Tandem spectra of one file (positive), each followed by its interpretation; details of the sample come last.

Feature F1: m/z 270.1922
pic 60.056 intensité 5
pic 70.065 intensité 54 <C4H8N+>
pic 72.081 intensité 4 <C4H10N+ loss of C8H14N4O2>
pic 84.081 intensité 5 <C5H10N+ loss of C7H14N4O2>
pic 86.097 intensité 7 <C5H12N+ loss of C7H12N4O2>
pic 89.060 intensité 4
pic 95.049 intensité 5 <C6H7O+ loss of C6H17N5O>
pic 98.060 intensité 5 <C5H8NO+ loss of C7H16N4O>
pic 99.044 intensité 8 <C5H7O2+ loss of C7H17N5>
pic 103.075 intensité 5 <C5H11O2+ loss of C7H13N5>
pic 109.065 intensité 5 <C7H9O+ loss of C5H15N5O>
pic 112.087 intensité 40 <C5H10N3+ loss of C7H14N2O2>
pic 113.071 intensité 5 <C5H9N2O+ loss of C7H15N3O>
pic 115.087 intensité 6 <C5H11N2O+ loss of C7H13N3O>
pic 116.071 intensité 7 <C5H10NO2+ loss of C7H14N4>
pic 125.060 intensité 4
pic 129.102 intensité 5 <C6H13N2O+ loss of C6H11N3O>
pic 138.128 intensité 6 <C9H16N+ loss of C3H8N4O2>
pic 140.082 intensité 9 <C6H10N3O+ loss of C6H14N2O>
pic 156.124 intensité 4
pic 157.109 intensité 76 <C6H13N4O+ loss of C6H11NO>
pic 183.149 intensité 35 <C10H19N2O+ loss of C2H5N3O>
pic 211.145 intensité 8 <C11H19N2O2+ loss of CH5N3>
pic 225.171 intensité 25 <C11H21N4O+ loss of CH3NO>
pic 242.198 intensité 100 <C11H24N5O+ loss of CO>
pic 251.126 intensité 9
pic 253.166 intensité 10 <C12H21N4O2+ loss of NH3>
pic 270.192 intensité 40 <C12H24N5O2+ precursor>
Interpretation: Composition C12H24N5O2+; not identified further. Likely class: Carboxylic acids and derivatives. Observed at 1.8 min.

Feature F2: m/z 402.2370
pic 55.055 intensité 2
pic 60.056 intensité 5
pic 70.065 intensité 25 <C4H8N+>
pic 72.081 intensité 70 <C4H10N+>
pic 86.097 intensité 13 <C5H12N+>
pic 112.087 intensité 7 <C5H10N3+>
pic 127.050 intensité 20 <C5H7N2O2+>
pic 132.102 intensité 3
pic 140.082 intensité 2
pic 141.102 intensité 4
pic 144.077 intensité 4
pic 152.071 intensité 3
pic 155.045 intensité 25 <C6H7N2O3+>
pic 157.109 intensité 5 <C6H13N4O+>
pic 169.097 intensité 10 <C8H13N2O2+>
pic 172.072 intensité 100 <C6H10N3O3+>
pic 181.097 intensité 4
pic 183.149 intensité 5 <C10H19N2O+>
pic 202.107 intensité 8 <C9H16NO4+>
pic 225.171 intensité 10 <C11H21N4O+ loss of C6H11NO5>
pic 226.119 intensité 22 <C10H16N3O3+ loss of C7H16N2O3>
pic 231.171 intensité 17 <C11H23N2O3+ loss of C6H9N3O3>
pic 243.145 intensité 10 <C10H19N4O3+ loss of C7H13NO3>
pic 271.140 intensité 17 <C11H19N4O4+ loss of C6H13NO2>
pic 271.175 intensité 4 <C12H23N4O3+ loss of C5H9NO3>
pic 288.203 intensité 7 <C12H26N5O3+ loss of C5H6O3>
pic 339.203 intensité 6 <C16H27N4O4+ loss of CH5NO2>
pic 384.262 intensité 3
Interpretation: C17H32N5O6+; most likely C17H31N5O6 as [M+H]+. No structure assigned. Observed at 1.8 min.
Structure candidates for C17H31N5O6 [M+H]+, most likely first: CC(C)CC(NC(=O)C(NC(=O)C(CC(N)=O)NC(=O)CN)C(C)C)C(=O)O (in silico): 0.09 | CCC(C)C(NC(=O)C(NC(=O)C(CC(N)=O)NC(=O)CN)C(C)C)C(=O)O (in silico): 0.03 | not listed: 0.88

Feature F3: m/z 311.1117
pic 70.066 intensité 10
pic 85.028 intensité 10 <C4H5O2+>
pic 86.096 intensité 9
pic 97.029 intensité 7 <C5H5O2+>
pic 103.039 intensité 20 <C4H7O3+>
pic 181.086 intensité 7 <C10H13O3+ loss of C5H6O4>
pic 191.034 intensité 6 <C10H7O4+ loss of C5H12O3>
pic 191.071 intensité 10 <C11H11O3+ loss of C4H8O4>
pic 192.078 intensité 23 <C11H12O3+•>
pic 194.057 intensité 8
pic 195.101 intensité 7 <C11H15O3+ loss of C4H4O4>
pic 197.081 intensité 41 <C10H13O4+ loss of C5H6O3>
pic 206.057 intensité 29 <C11H10O4+•>
pic 209.081 intensité 10 <C11H13O4+ loss of C4H6O3>
pic 219.065 intensité 6 <C12H11O4+ loss of C3H8O3>
pic 220.073 intensité 12 <C12H12O4+•>
pic 221.045 intensité 6 <C11H9O5+ loss of C4H10O2>
pic 221.081 intensité 100 <C12H13O4+ loss of C3H6O3>
pic 223.096 intensité 16 <C12H15O4+ loss of C3H4O3>
pic 236.068 intensité 43 <C12H12O5+•>
pic 247.097 intensité 11 <C14H15O4+ loss of CH2O2 + H2O>
pic 249.076 intensité 10 <C13H13O5+ loss of C2H6O2>
pic 251.091 intensité 31 <C13H15O5+ loss of C2H4O2>
pic 263.092 intensité 6 <C14H15O5+ loss of CH4O2>
pic 275.091 intensité 14 <C15H15O5+ loss of 2 H2O>
pic 293.102 intensité 10 <C15H17O6+ loss of H2O>
pic 293.137 intensité 9
pic 311.112 intensité 13 <C15H19O7+ precursor>
Interpretation: Composition C15H19O7+; not identified further. Observed at 1.8 min.

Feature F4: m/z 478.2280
pic 57.034 intensité 5 <C3H5O+>
pic 69.034 intensité 32 <C4H5O+>
pic 70.065 intensité 6
pic 85.029 intensité 28 <C4H5O2+>
pic 87.044 intensité 42 <C4H7O2+>
pic 97.029 intensité 50 <C5H5O2+>
pic 107.049 intensité 97 <C7H7O+>
pic 115.039 intensité 100 <C5H7O3+>
pic 119.050 intensité 5 <C8H7O+>
pic 127.039 intensité 8 <C6H7O3+>
pic 131.049 intensité 7 <C9H7O+>
pic 133.050 intensité 75 <C5H9O4+>
pic 145.050 intensité 13 <C6H9O4+>
pic 149.060 intensité 43 <C9H9O2+>
pic 149.096 intensité 63 <C10H13O+>
pic 150.076 intensité 6 <C5H12NO4+>
pic 173.060 intensité 7 <C11H9O2+>
pic 173.096 intensité 18 <C12H13O+>
pic 185.096 intensité 6 <C13H13O+>
pic 191.107 intensité 17 <C12H15O2+>
pic 203.070 intensité 18 <C12H11O3+>
pic 215.107 intensité 9 <C14H15O2+>
pic 233.117 intensité 8 <C14H17O3+>
pic 245.117 intensité 17 <C15H17O3+>
pic 251.125 intensité 14
pic 263.127 intensité 5
pic 275.127 intensité 7
pic 447.346 intensité 9
Interpretation: Composition C21H36NO11+; not identified further. Likely class: Fatty Acyls. Observed at 1.9 min.

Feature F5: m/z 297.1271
pic 56.050 intensité 42 <C3H6N+>
pic 61.011 intensité 12 <C2H5S+>
pic 74.060 intensité 3 <C3H8NO+>
pic 104.053 intensité 100 <C4H10NS+ loss of C10H11NO3>
pic 120.081 intensité 11 <C8H10N+ phenylalanine immonium>
pic 166.086 intensité 15 <C9H12NO2+ loss of C5H9NOS>
pic 232.097 intensité 2 <C13H14NO3+ loss of CH7NS>
pic 249.124 intensité 5 <C13H17N2O3+ loss of CH4S>
pic 297.130 intensité 10 <C14H21N2O3S+ precursor>
Interpretation: Putatively H-Met-Phe-OH (C14H20N2O3S, [M+H]+): CSCCC(N)C(=O)NC(Cc1ccccc1)C(=O)O. Belongs to Carboxylic acids and derivatives. Observed at 2.0 min.

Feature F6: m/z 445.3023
pic 56.050 intensité 3
pic 58.066 intensité 3
pic 72.081 intensité 46 <C4H10N+>
pic 74.060 intensité 59 <C3H8NO+>
pic 86.097 intensité 86 <C5H12N+>
pic 132.102 intensité 21 <C6H14NO2+>
pic 169.134 intensité 3
pic 173.129 intensité 3
pic 185.165 intensité 77 <C10H21N2O+>
pic 186.169 intensité 2
pic 187.144 intensité 16 <C9H19N2O2+>
pic 197.128 intensité 3
pic 201.123 intensité 8 <C9H17N2O3+>
pic 213.160 intensité 37 <C11H21N2O2+>
pic 215.139 intensité 16 <C10H19N2O3+>
pic 233.150 intensité 100 <C10H21N2O4+>
pic 234.153 intensité 3
pic 243.134 intensité 6 <C11H19N2O4+>
pic 296.196 intensité 2
pic 314.207 intensité 21 <C15H28N3O4+ loss of C6H13NO2>
pic 356.219 intensité 2
pic 427.292 intensité 8 <C21H39N4O5+ loss of H2O>
Interpretation: C21H41N4O6+; most likely C21H40N4O6 as [M+H]+. No structure assigned. Observed at 2.5 min.

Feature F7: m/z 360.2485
pic 72.081 intensité 54 <C4H10N+>
pic 74.060 intensité 12 <C3H8NO+>
pic 84.045 intensité 3
pic 86.097 intensité 55 <C5H12N+>
pic 99.044 intensité 7 <C5H7O2+>
pic 101.071 intensité 4 <C4H9N2O+>
pic 125.096 intensité 3
pic 127.075 intensité 9 <C7H11O2+>
pic 128.107 intensité 28 <C7H14NO+>
pic 138.092 intensité 4
pic 153.091 intensité 4 <C9H13O2+>
pic 155.118 intensité 3
pic 160.133 intensité 100 <C8H18NO2+>
pic 161.137 intensité 3
pic 169.134 intensité 3
pic 173.129 intensité 65 <C8H17N2O2+ loss of C9H17NO3>
pic 181.050 intensité 6 <C9H9O4+ loss of C8H25N3O>
pic 183.114 intensité 4
pic 187.144 intensité 12 <C9H19N2O2+ loss of C8H15NO3>
pic 197.129 intensité 4 <C10H17N2O2+ loss of C7H17NO3>
pic 201.123 intensité 38 <C9H17N2O3+ loss of C8H17NO2>
pic 215.140 intensité 3
pic 243.171 intensité 4 <C12H23N2O3+ loss of C5H11NO2>
pic 261.181 intensité 26 <C12H25N2O4+ loss of C5H9NO>
pic 271.166 intensité 4
pic 289.180 intensité 3
pic 307.190 intensité 4
pic 342.240 intensité 4
Interpretation: C17H34N3O5+; most likely C17H33N3O5 as [M+H]+. No structure assigned. Observed at 2.8 min.

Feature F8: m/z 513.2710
pic 60.045 intensité 9 <C2H6NO+>
pic 86.097 intensité 48 <C5H12N+>
pic 120.081 intensité 100 <C8H10N+>
pic 121.084 intensité 3
pic 166.087 intensité 32 <C9H12NO2+>
pic 173.128 intensité 2
pic 201.124 intensité 4 <C9H17N2O3+>
pic 207.113 intensité 9 <C11H15N2O2+>
pic 233.165 intensité 51 <C14H21N2O+>
pic 234.169 intensité 2
pic 235.108 intensité 8 <C12H15N2O3+>
pic 253.118 intensité 34 <C12H17N2O4+>
pic 261.160 intensité 19 <C15H21N2O2+>
pic 348.192 intensité 7 <C18H26N3O4+ loss of C9H11NO2>
Interpretation: C27H37N4O6+; most likely C27H36N4O6 as [M+H]+. No structure assigned. Observed at 3.0 min.

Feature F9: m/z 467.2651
pic 55.055 intensité 3 <C4H7+>
pic 70.065 intensité 10 <C4H8N+>
pic 72.081 intensité 16 <C4H10N+>
pic 84.081 intensité 6 <C5H10N+>
pic 86.097 intensité 17 <C5H12N+>
pic 95.085 intensité 3 <C7H11+>
pic 99.044 intensité 4 <C5H7O2+>
pic 110.072 intensité 8 <C5H8N3+>
pic 120.081 intensité 6 <C8H10N+>
pic 123.042 intensité 4
pic 125.096 intensité 4
pic 132.102 intensité 4 <C6H14NO2+>
pic 140.069 intensité 4 <C5H8N4O+•>
pic 141.091 intensité 4 <C8H13O2+>
pic 165.090 intensité 4 <C8H11N3O+•>
pic 167.069 intensité 5 <C7H9N3O2+•>
pic 251.090 intensité 4 <C11H13N3O4+•>
pic 251.126 intensité 21 <C12H17N3O3+•>
pic 265.141 intensité 5
pic 291.157 intensité 5 <C15H21N3O3+•>
pic 293.136 intensité 3 <C14H19N3O4+•>
pic 295.152 intensité 3 <C14H21N3O4+•>
pic 309.167 intensité 15 <C15H23N3O4+•>
pic 351.179 intensité 13
pic 367.212 intensité 3 <C21H27N4O2+ loss of C5H8O2>
pic 409.220 intensité 7
pic 449.253 intensité 6 <C26H33N4O3+ loss of H2O>
pic 467.262 intensité 100 <C26H35N4O4+ precursor>
Interpretation: Composition C26H35N4O4+; not identified further. Another ion of the same compound would help confirm this. Observed at 3.2 min.

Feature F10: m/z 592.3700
pic 70.065 intensité 5 <C4H8N+>
pic 72.081 intensité 27 <C4H10N+>
pic 74.060 intensité 10 <C3H8NO+>
pic 86.097 intensité 91 <C5H12N+>
pic 101.071 intensité 7 <C4H9N2O+>
pic 104.107 intensité 5 <C5H14NO+>
pic 120.081 intensité 16 <C8H10N+>
pic 125.096 intensité 4
pic 129.103 intensité 5 <C6H13N2O+>
pic 143.118 intensité 4 <C7H15N2O+>
pic 166.087 intensité 9 <C9H12NO2+>
pic 181.050 intensité 5 <C9H9O4+>
pic 183.113 intensité 4 <C9H15N2O2+>
pic 185.165 intensité 60 <C10H21N2O+>
pic 187.144 intensité 100 <C9H19N2O2+>
pic 197.129 intensité 4 <C10H17N2O2+>
pic 201.124 intensité 6 <C9H17N2O3+>
pic 213.160 intensité 50 <C11H21N2O2+>
pic 215.140 intensité 49 <C10H19N2O3+>
pic 261.160 intensité 5 <C15H21N2O2+>
pic 270.182 intensité 5 <C13H24N3O3+>
pic 279.170 intensité 11 <C15H23N2O3+>
pic 296.197 intensité 33 <C15H26N3O3+>
pic 314.207 intensité 38 <C15H28N3O4+>
pic 380.217 intensité 5 <C19H30N3O5+>
pic 381.287 intensité 6 <C20H37N4O3+>
pic 399.296 intensité 5 <C20H39N4O4+ loss of C10H11NO3>
pic 409.283 intensité 13
Interpretation: C30H50N5O7+; most likely C30H49N5O7 as [M+H]+. No structure assigned. Observed at 3.2 min.

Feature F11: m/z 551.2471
pic 107.086 intensité 4
pic 133.101 intensité 25
pic 135.081 intensité 2
pic 137.096 intensité 12 <C9H13O+>
pic 140.047 intensité 2
pic 149.133 intensité 3
pic 155.070 intensité 4 <C8H11O3+>
pic 181.050 intensité 100 <C9H9O4+>
pic 182.053 intensité 3
pic 191.143 intensité 13 <C13H19O+>
pic 199.060 intensité 8 <C9H11O5+>
pic 325.092 intensité 4 <C15H17O8+>
pic 343.103 intensité 4
Interpretation: C28H39O11+; most likely C28H38O11 as [M+H]+. No structure assigned. Likely class: Tannins. Observed at 3.2 min.
Structure candidates for C28H38O11 [M+H]+, most likely first: COc1cc(C(=O)OCC2OC(OC(C)C=CC3C(C)=CC(=O)CC3(C)C)C(O)C(O)C2O)cc(OC)c1O (in silico): 0.22 | not listed: 0.78

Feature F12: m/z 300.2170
pic 69.070 intensité 17 <C5H9+>
pic 71.049 intensité 29 <C4H7O+>
pic 81.070 intensité 33 <C6H9+>
pic 86.060 intensité 19
pic 93.070 intensité 32 <C7H9+>
pic 95.049 intensité 20 <C6H7O+>
pic 95.086 intensité 40 <C7H11+>
pic 105.070 intensité 20 <C8H9+ loss of C8H21NO4>
pic 107.086 intensité 30 <C8H11+ loss of C8H19NO4>
pic 109.065 intensité 20 <C7H9O+ loss of C9H21NO3>
pic 109.101 intensité 29 <C8H13+ loss of C8H17NO4>
pic 111.081 intensité 22 <C7H11O+ loss of C9H19NO3>
pic 119.086 intensité 18 <C9H11+ loss of C7H19NO4>
pic 121.101 intensité 24
pic 123.117 intensité 30 <C9H15+ loss of C7H15NO4>
pic 125.096 intensité 30
pic 127.112 intensité 100 <C8H15O+ loss of C8H15NO3>
pic 133.101 intensité 28
pic 135.117 intensité 32
pic 143.107 intensité 25 <C8H15O2+ loss of C8H15NO2>
pic 147.117 intensité 21 <C11H15+ loss of C5H15NO4>
pic 155.107 intensité 89 <C9H15O2+ loss of C7H15NO2>
pic 159.117 intensité 20 <C12H15+ loss of C4H15NO4>
pic 179.107 intensité 32
pic 184.133 intensité 21 <C10H18NO2+ loss of C6H12O2>
pic 225.149 intensité 21 <C13H21O3+ loss of C3H9NO>
pic 247.169 intensité 62 <C16H23O2+ loss of 2 H2O + NH3>
pic 265.180 intensité 79 <C16H25O3+ loss of H2O + NH3>
Interpretation: Composition C16H30NO4+; not identified further. Observed at 3.6 min.

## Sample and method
Source: Homo sapiens
MS platform: Q Exactive
Preparation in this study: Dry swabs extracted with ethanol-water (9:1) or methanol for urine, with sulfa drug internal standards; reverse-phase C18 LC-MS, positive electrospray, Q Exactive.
Extract: ethanol-water (9:1)
Method: C18 positive ESI, Q Exactive
Material: vagina
Clinical group: healthy
Title: Amerindians UrbanizationGradient
